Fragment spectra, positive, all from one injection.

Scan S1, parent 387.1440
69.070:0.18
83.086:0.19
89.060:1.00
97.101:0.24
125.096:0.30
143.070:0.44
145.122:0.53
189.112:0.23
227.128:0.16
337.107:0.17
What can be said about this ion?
Ion formula probably C21H23O7+. Elutes at 262 s.
Peak formulas, by exact mass: 337.107 = C20H17O5+; 189.112 = C9H17O4+; 143.070 = C7H11O3+; 125.096 = C8H13O+; 97.101 = C7H13+; 89.060 = C4H9O2+; 83.086 = C6H11+; 69.070 = C5H9+

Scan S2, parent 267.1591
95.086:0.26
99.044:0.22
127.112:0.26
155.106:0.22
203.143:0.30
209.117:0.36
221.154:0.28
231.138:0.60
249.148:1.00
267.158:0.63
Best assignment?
Ion formula C15H23O4+; adduct and structure open. Elutes at 264 s.
Peak formulas, by exact mass: 267.158 = C15H23O4+ (precursor); 249.148 = C15H21O3+; 231.138 = C15H19O2+; 221.154 = C14H21O2+; 209.117 = C12H17O3+; 203.143 = C14H19O+; 155.106 = C9H15O2+; 127.112 = C8H15O+; 99.044 = C5H7O2+; 95.086 = C7H11+

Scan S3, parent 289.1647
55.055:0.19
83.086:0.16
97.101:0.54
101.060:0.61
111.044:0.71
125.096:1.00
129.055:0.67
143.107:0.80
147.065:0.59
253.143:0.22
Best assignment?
Ion formula C14H25O6+; adduct and structure open. Elutes at 264 s.
Peak formulas, by exact mass: 253.143 = C14H21O4+; 147.065 = C6H11O4+; 143.107 = C8H15O2+; 129.055 = C6H9O3+; 125.096 = C8H13O+; 111.044 = C6H7O2+; 101.060 = C5H9O2+; 97.101 = C7H13+; 83.086 = C6H11+; 55.055 = C4H7+

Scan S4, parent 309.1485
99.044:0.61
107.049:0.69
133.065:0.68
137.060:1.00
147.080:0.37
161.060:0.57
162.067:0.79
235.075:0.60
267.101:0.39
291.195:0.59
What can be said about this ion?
Ion formula C20H21O3+; adduct and structure open. Elutes at 265 s.
Peak formulas, by exact mass: 267.101 = C17H15O3+; 235.075 = C16H11O2+; 162.067 = C10H10O2+•; 161.060 = C10H9O2+; 147.080 = C10H11O+; 137.060 = C8H9O2+; 133.065 = C9H9O+; 107.049 = C7H7O+; 99.044 = C5H7O2+

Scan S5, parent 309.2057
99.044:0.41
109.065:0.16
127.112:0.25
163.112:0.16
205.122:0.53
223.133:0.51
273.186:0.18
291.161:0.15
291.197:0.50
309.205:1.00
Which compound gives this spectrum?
Ion formula C18H29O4+; adduct and structure open. Elutes at 268 s.
Peak formulas, by exact mass: 309.205 = C18H29O4+ (precursor); 223.133 = C13H19O3+; 205.122 = C13H17O2+; 163.112 = C11H15O+; 127.112 = C8H15O+; 109.065 = C7H9O+; 99.044 = C5H7O2+

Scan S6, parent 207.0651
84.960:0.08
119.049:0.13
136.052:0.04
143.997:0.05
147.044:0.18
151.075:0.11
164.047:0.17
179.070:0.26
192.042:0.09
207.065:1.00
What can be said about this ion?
C11H11O4+; most likely C11H10O4 as [M+H]+. No structure assigned. Elutes at 270 s.
Peak formulas, by exact mass: 207.065 = C11H11O4+ (precursor); 192.042 = C10H8O4+•; 179.070 = C10H11O3+; 164.047 = C9H8O3+•; 151.075 = C9H11O2+; 147.044 = C9H7O2+; 136.052 = C8H8O2+•; 119.049 = C8H7O+

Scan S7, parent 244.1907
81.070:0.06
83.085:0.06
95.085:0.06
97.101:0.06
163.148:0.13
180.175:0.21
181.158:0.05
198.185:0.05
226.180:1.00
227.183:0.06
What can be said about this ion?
C13H26NO3+; most likely C13H25NO3 as [M+H]+. No structure assigned. Likely class: Fatty Acyls. Elutes at 271 s.
Chance of each structure for C13H25NO3 [M+H]+: 13-amino-13-oxotridecanoic acid, NC(=O)CCCCCCCCCCCC(=O)O (in silico), p=0.21; something else, p=0.79
Peak formulas, by exact mass: 226.180 = C13H24NO2+; 198.185 = C12H24NO+; 181.158 = C12H21O+; 180.175 = C12H22N+; 163.148 = C12H19+; 97.101 = C7H13+; 95.085 = C7H11+; 83.085 = C6H11+; 81.070 = C6H9+

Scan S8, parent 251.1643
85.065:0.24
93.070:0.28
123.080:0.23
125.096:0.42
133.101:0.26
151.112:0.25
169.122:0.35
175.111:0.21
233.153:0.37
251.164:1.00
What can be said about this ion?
Ion formula C15H23O3+; adduct and structure open. Elutes at 275 s.
Peak formulas, by exact mass: 251.164 = C15H23O3+ (precursor); 233.153 = C15H21O2+; 175.111 = C12H15O+; 169.122 = C10H17O2+; 151.112 = C10H15O+; 133.101 = C10H13+; 125.096 = C8H13O+; 123.080 = C8H11O+; 93.070 = C7H9+; 85.065 = C5H9O+

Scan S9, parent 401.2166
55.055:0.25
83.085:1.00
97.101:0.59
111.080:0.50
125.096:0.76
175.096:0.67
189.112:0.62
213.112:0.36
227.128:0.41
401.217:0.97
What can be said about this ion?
Ion formula probably C20H33O8+. Elutes at 275 s.
Peak formulas, by exact mass: 401.217 = C20H33O8+ (precursor); 227.128 = C12H19O4+; 213.112 = C11H17O4+; 189.112 = C9H17O4+; 175.096 = C8H15O4+; 125.096 = C8H13O+; 111.080 = C7H11O+; 97.101 = C7H13+; 83.085 = C6H11+; 55.055 = C4H7+

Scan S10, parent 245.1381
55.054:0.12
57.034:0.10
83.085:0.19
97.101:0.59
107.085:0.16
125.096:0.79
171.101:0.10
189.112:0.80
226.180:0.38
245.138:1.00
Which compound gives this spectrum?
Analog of Diethyl 2-methyl-3-oxosuccinate (CCOC(=O)C(=O)C(C)C(=O)OCC); mass difference +42.0470, +C3H6. That gives C12H20O5 ([M+H]+). The scaffold is a hypothesis. Elutes at 276 s.
Peak formulas, by exact mass: 245.138 = C12H21O5+ (precursor); 189.112 = C9H17O4+; 171.101 = C9H15O3+; 125.096 = C8H13O+; 107.085 = C8H11+; 97.101 = C7H13+; 83.085 = C6H11+; 57.034 = C3H5O+; 55.054 = C4H7+

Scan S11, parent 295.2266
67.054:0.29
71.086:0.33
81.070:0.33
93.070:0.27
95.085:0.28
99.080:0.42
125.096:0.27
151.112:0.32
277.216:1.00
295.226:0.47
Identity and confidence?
Ion formula C18H31O3+; adduct and structure open. Likely class: Fatty Acyls. Elutes at 278 s.
Peak formulas, by exact mass: 295.226 = C18H31O3+ (precursor); 277.216 = C18H29O2+; 151.112 = C10H15O+; 125.096 = C8H13O+; 99.080 = C6H11O+; 95.085 = C7H11+; 93.070 = C7H9+; 81.070 = C6H9+; 71.086 = C5H11+; 67.054 = C5H7+

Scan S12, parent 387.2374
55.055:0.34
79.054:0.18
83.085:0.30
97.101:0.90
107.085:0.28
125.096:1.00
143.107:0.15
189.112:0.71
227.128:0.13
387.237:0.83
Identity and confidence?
Ion formula C20H35O7+; adduct and structure open. Elutes at 278 s.
Peak formulas, by exact mass: 387.237 = C20H35O7+ (precursor); 227.128 = C12H19O4+; 189.112 = C9H17O4+; 143.107 = C8H15O2+; 125.096 = C8H13O+; 107.085 = C8H11+; 97.101 = C7H13+; 83.085 = C6H11+; 79.054 = C6H7+; 55.055 = C4H7+

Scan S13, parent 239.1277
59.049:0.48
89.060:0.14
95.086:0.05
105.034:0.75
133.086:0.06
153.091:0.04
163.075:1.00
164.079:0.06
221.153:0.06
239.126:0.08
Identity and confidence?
C13H19O4+; most likely C13H18O4 as [M+H]+. No structure assigned. Likely class: Benzene and substituted derivatives. Elutes at 285 s.
Chance of each structure for C13H18O4 [M+H]+: 1-(2-hydroxypropoxy)propan-2-yl benzoate, CC(O)COCC(C)OC(=O)c1ccccc1, p=0.10; something else, p=0.90
Peak formulas, by exact mass: 239.126 = C13H19O4+ (precursor); 163.075 = C10H11O2+; 153.091 = C9H13O2+; 133.086 = C6H13O3+; 105.034 = C7H5O+; 95.086 = C7H11+; 89.060 = C4H9O2+; 59.049 = C3H7O+

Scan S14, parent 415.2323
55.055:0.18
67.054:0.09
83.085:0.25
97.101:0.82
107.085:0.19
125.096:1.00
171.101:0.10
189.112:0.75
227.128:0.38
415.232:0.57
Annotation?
Ion formula C21H35O8+; adduct and structure open. Elutes at 285 s.
Peak formulas, by exact mass: 415.232 = C21H35O8+ (precursor); 227.128 = C12H19O4+; 189.112 = C9H17O4+; 171.101 = C9H15O3+; 125.096 = C8H13O+; 107.085 = C8H11+; 97.101 = C7H13+; 83.085 = C6H11+; 67.054 = C5H7+; 55.055 = C4H7+

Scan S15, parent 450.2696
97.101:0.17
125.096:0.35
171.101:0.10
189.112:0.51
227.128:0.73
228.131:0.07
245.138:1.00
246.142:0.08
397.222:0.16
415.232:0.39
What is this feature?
Ion formula probably C21H40NO9+. Elutes at 287 s.
Peak formulas, by exact mass: 415.232 = C21H35O8+; 397.222 = C21H33O7+; 245.138 = C12H21O5+; 227.128 = C12H19O4+; 189.112 = C9H17O4+; 171.101 = C9H15O3+; 125.096 = C8H13O+; 97.101 = C7H13+

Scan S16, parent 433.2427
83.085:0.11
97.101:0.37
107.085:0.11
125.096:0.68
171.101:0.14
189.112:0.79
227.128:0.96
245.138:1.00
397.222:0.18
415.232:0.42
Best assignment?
Ion formula probably C21H37O9+. Elutes at 287 s.
Peak formulas, by exact mass: 415.232 = C21H35O8+; 397.222 = C21H33O7+; 245.138 = C12H21O5+; 227.128 = C12H19O4+; 189.112 = C9H17O4+; 171.101 = C9H15O3+; 125.096 = C8H13O+; 107.085 = C8H11+; 97.101 = C7H13+; 83.085 = C6H11+

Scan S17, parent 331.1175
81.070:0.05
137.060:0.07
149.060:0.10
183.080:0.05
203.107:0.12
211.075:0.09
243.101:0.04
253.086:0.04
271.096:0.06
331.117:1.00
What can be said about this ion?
Formula only (level 4): C18H18O6, [M+H]+. Elutes at 288 s.
Peak formulas, by exact mass: 331.117 = C18H19O6+ (precursor); 271.096 = C16H15O4+; 253.086 = C16H13O3+; 243.101 = C15H15O3+; 211.075 = C14H11O2+; 203.107 = C13H15O2+; 183.080 = C13H11O+; 149.060 = C9H9O2+; 137.060 = C8H9O2+; 81.070 = C6H9+

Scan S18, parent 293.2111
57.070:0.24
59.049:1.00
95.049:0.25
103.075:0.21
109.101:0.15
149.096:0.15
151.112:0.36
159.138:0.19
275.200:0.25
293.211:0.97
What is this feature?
Ion formula C18H29O3+; adduct and structure open. Elutes at 295 s.
Peak formulas, by exact mass: 293.211 = C18H29O3+ (precursor); 275.200 = C18H27O2+; 159.138 = C9H19O2+; 151.112 = C10H15O+; 149.096 = C10H13O+; 109.101 = C8H13+; 103.075 = C5H11O2+; 95.049 = C6H7O+; 59.049 = C3H7O+; 57.070 = C4H9+

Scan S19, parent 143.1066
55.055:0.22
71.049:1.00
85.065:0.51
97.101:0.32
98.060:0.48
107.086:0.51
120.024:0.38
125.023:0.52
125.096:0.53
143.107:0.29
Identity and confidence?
Ion formula C8H15O2+; adduct and structure open. Elutes at 296 s.
Peak formulas, by exact mass: 143.107 = C8H15O2+ (precursor); 125.096 = C8H13O+; 107.086 = C8H11+; 97.101 = C7H13+; 85.065 = C5H9O+; 71.049 = C4H7O+; 55.055 = C4H7+

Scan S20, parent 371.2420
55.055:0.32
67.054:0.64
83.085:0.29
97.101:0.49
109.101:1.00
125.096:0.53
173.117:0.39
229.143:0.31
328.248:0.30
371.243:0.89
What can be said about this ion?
C20H35O6+; most likely C20H34O6 as [M+H]+. No structure assigned. Elutes at 298 s.
Peak formulas, by exact mass: 371.243 = C20H35O6+ (precursor); 229.143 = C12H21O4+; 173.117 = C9H17O3+; 125.096 = C8H13O+; 109.101 = C8H13+; 97.101 = C7H13+; 83.085 = C6H11+; 67.054 = C5H7+; 55.055 = C4H7+

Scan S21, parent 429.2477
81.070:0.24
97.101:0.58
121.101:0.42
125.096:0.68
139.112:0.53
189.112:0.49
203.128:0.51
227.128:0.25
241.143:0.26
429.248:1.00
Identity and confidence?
Ion formula C22H37O8+; adduct and structure open. Elutes at 302 s.
Peak formulas, by exact mass: 429.248 = C22H37O8+ (precursor); 241.143 = C13H21O4+; 227.128 = C12H19O4+; 203.128 = C10H19O4+; 189.112 = C9H17O4+; 139.112 = C9H15O+; 125.096 = C8H13O+; 121.101 = C9H13+; 97.101 = C7H13+; 81.070 = C6H9+

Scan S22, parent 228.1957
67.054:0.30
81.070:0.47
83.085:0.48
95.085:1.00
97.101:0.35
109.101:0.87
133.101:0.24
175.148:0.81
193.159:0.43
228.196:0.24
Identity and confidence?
Ion formula C13H26NO2+; adduct and structure open. Elutes at 303 s.
Peak formulas, by exact mass: 228.196 = C13H26NO2+ (precursor); 193.159 = C13H21O+; 175.148 = C13H19+; 133.101 = C10H13+; 109.101 = C8H13+; 97.101 = C7H13+; 95.085 = C7H11+; 83.085 = C6H11+; 81.070 = C6H9+; 67.054 = C5H7+

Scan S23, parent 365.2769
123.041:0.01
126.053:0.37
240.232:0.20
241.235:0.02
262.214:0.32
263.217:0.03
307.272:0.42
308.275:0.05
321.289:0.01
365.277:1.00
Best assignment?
Lauramidopropyl betaine, CCCCCCCCCCCC(=O)NCCC[N+](C)(C)CC(=O)[O-] or a close isomer (C19H38N2O3, [M+Na]+). Likely class: Carboxylic acids and derivatives. Elutes at 308 s.
Chance of each structure for C19H38N2O3 [M+Na]+: Lauramidopropyl betaine, CCCCCCCCCCCC(=O)NCCC[N+](C)(C)CC(=O)[O-], p=0.94; something else, p=0.06
Peak formulas, by exact mass: 365.277 = C19H38N2NaO3+ (precursor); 307.272 = C17H36N2NaO+; 262.214 = C15H29NNaO+; 240.232 = C15H30NO+; 126.053 = C4H9NNaO2+

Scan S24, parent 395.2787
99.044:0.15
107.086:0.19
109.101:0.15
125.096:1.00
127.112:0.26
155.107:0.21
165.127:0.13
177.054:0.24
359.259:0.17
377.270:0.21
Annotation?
Ion formula C23H39O5+; adduct and structure open. Elutes at 310 s.
Peak formulas, by exact mass: 359.259 = C23H35O3+; 177.054 = C10H9O3+; 165.127 = C11H17O+; 155.107 = C9H15O2+; 127.112 = C8H15O+; 125.096 = C8H13O+; 109.101 = C8H13+; 107.086 = C8H11+; 99.044 = C5H7O2+

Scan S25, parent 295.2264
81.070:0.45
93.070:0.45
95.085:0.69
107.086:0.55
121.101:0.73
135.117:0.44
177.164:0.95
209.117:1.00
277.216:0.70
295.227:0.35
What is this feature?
C18H31O3+; most likely C18H30O3 as [M+H]+. No structure assigned. Elutes at 310 s.
Peak formulas, by exact mass: 295.227 = C18H31O3+ (precursor); 277.216 = C18H29O2+; 209.117 = C12H17O3+; 177.164 = C13H21+; 135.117 = C10H15+; 121.101 = C9H13+; 107.086 = C8H11+; 95.085 = C7H11+; 93.070 = C7H9+; 81.070 = C6H9+

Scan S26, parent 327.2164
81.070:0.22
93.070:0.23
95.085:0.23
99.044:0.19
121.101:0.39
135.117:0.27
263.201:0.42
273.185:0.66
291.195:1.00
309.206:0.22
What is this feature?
C18H31O5+; most likely C18H30O5 as [M+H]+. No structure assigned. Elutes at 317 s.
Peak formulas, by exact mass: 309.206 = C18H29O4+; 291.195 = C18H27O3+; 273.185 = C18H25O2+; 263.201 = C17H27O2+; 135.117 = C10H15+; 121.101 = C9H13+; 99.044 = C5H7O2+; 95.085 = C7H11+; 93.070 = C7H9+; 81.070 = C6H9+

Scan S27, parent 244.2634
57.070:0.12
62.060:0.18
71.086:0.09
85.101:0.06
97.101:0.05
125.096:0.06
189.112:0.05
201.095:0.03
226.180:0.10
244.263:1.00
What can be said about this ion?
C15H34NO+; most likely C15H33NO as [M+H]+. No structure assigned. Elutes at 320 s.
Chance of each structure for C15H33NO [M+H]+: 2-(tridecan-2-ylamino)ethanol, CCCCCCCCCCCC(C)NCCO, p=0.23; something else, p=0.77
Peak formulas, by exact mass: 244.263 = C15H34NO+ (precursor); 97.101 = C7H13+; 85.101 = C6H13+; 71.086 = C5H11+; 62.060 = C2H8NO+; 57.070 = C4H9+

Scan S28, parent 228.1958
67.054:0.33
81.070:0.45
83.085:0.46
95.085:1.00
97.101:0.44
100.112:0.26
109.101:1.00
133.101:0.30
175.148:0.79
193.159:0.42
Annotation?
Ion formula C13H26NO2+; adduct and structure open. Likely class: Fatty Acyls. Elutes at 325 s.
Peak formulas, by exact mass: 193.159 = C13H21O+; 175.148 = C13H19+; 133.101 = C10H13+; 109.101 = C8H13+; 100.112 = C6H14N+; 97.101 = C7H13+; 95.085 = C7H11+; 83.085 = C6H11+; 81.070 = C6H9+; 67.054 = C5H7+

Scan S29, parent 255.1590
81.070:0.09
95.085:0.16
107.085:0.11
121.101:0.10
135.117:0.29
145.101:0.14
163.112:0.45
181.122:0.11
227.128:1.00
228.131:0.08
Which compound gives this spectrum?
Ion formula C14H23O4+; adduct and structure open. Elutes at 327 s.
Peak formulas, by exact mass: 227.128 = C12H19O4+; 181.122 = C11H17O2+; 163.112 = C11H15O+; 145.101 = C11H13+; 135.117 = C10H15+; 121.101 = C9H13+; 107.085 = C8H11+; 95.085 = C7H11+; 81.070 = C6H9+

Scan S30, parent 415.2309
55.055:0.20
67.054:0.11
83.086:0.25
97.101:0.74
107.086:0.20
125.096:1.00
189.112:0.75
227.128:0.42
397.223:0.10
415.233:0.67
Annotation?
Ion formula C21H35O8+; adduct and structure open. Elutes at 336 s.
Peak formulas, by exact mass: 415.233 = C21H35O8+ (precursor); 397.223 = C21H33O7+; 227.128 = C12H19O4+; 189.112 = C9H17O4+; 125.096 = C8H13O+; 107.086 = C8H11+; 97.101 = C7H13+; 83.086 = C6H11+; 67.054 = C5H7+; 55.055 = C4H7+

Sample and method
Source given for the study: built environment
Acquired on: Q Exactive
Run details: extract: 50% ethanol; setting: office building; material: cloth surface swab; surface location: couch_Rarmrest; method: C18 positive ESI Q Exactive Plus
Title: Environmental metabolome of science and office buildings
